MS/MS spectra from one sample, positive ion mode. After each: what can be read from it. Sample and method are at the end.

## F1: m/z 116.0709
70.0657	100	C4H8N+ loss of CH2O2
114.0664	70
72.0813	63	C4H10N+ loss of CO2
114.0915	46
59.0737	40
58.0658	37	C3H8N+ loss of C2H2O2
116.0708	27	C5H10NO2+ precursor
69.0705	22
74.9381	11
55.0550	9	C4H7+ loss of CH3NO2
-> Composition C5H10NO2+; not identified further. Possibly formed in the source. It comes off at 1.8 min.

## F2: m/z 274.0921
121.0286	100	C7H5O2+
113.0000	79
154.9417	52
274.0919	47	C11H16NO7+ precursor
256.8981	44
167.0343	42	C8H7O4+
136.9312	35
197.0448	25	C9H9O5+ loss of C2H7NO2
252.9152	23
60.0451	23	C2H6NO+
-> Composition C11H16NO7+; not identified further. Possibly formed in the source. It comes off at 1.8 min.

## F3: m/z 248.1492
85.0289	100	C4H5O2+
248.1487	34	C11H22NO5+ precursor
118.0864	21	C5H12NO2+
246.1695	16
60.0815	11	C3H10N+
103.0392	7	C4H7O3+
223.9702	6
86.0323	6
95.0860	5	C7H11+
81.0704	5	C6H9+
-> Fragments are those of a acylcarnitine. Mass fits CAR 4:0;O, C11H21NO5, as [M+H]+. It comes off at 1.8 min.

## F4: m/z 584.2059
325.0995	100
147.0587	64	C5H11N2OS+
231.0436	30
454.1437	29	C15H28N5O7S2+
177.0325	29
118.0322	26	C4H8NOS+
149.0742	26	C5H13N2OS+
185.0385	19
131.0449	18	C4H7N2O3+
326.1010	13
-> Ion C21H38N5O10S2+, likely [M+H]+ of C21H37N5O10S2; structure open. It comes off at 1.9 min.
Possible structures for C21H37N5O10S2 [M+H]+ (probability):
- 0.23 CC(C)(CO)C(O)C(=O)NCCC(=O)NCCSSCC(NC(=O)CCC(N)C(=O)O)C(=O)NCC(=O)O (in silico)
- 0.77 not listed

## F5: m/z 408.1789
104.1073	100	C5H14NO+
184.0732	81
86.0969	51	C5H12N+
408.1775	30	C17H23FN7O4+ precursor
124.9999	25
70.0657	15	C4H8N+
60.0815	15	C3H10N+
84.0812	11	C5H10N+
109.0650	7	C7H9O+
137.0457	7	C5H5N4O+
-> Formula only (level 4): C17H22FN7O4, [M+H]+. It comes off at 2.1 min.

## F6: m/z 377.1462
377.1449	100	C17H21N4O6+ precursor
243.0873	69
172.0868	28	C10H10N3+
216.0766	15	C11H10N3O2+
69.0341	14	C4H5O+
244.0911	9
70.0657	8
57.0342	8	C3H5O+
200.0820	6	C11H10N3O+
198.0660	6	C11H8N3O+
-> Level 2: Riboflavin | C17H20N4O6 | [M+H]+ | c12cc(C)c(C)cc1nc1c(=O)[nH]c(=O)nc-1n2CC(O)C(O)C(O)CO. It comes off at 2.1 min.

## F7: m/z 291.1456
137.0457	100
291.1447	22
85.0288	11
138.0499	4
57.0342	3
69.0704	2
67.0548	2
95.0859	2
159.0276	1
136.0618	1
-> Unassigned. It comes off at 2.2 min.

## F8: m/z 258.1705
85.0289	100	C4H5O2+
258.1696	36	C13H24NO4+ precursor
238.1548	16
199.0965	12	C10H15O4+ loss of C3H9N
97.0651	9	C6H9O+
139.1118	7	C9H15O+
136.0867	7
104.1073	7	C5H14NO+
239.1577	6
256.2634	6
-> acylcarnitine; CAR 6:1; C13H23NO4; [M+H]+. It comes off at 2.2 min.

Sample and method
Organism: Mus musculus
Mass spectrometer: Q Exactive
Material: heart slices
Method: C8 column, positive mode, Q Exactive
Extract: methanol-water (1:1)
Latitude and longitude as deposited: 35.19 N, 97.44 W
Study: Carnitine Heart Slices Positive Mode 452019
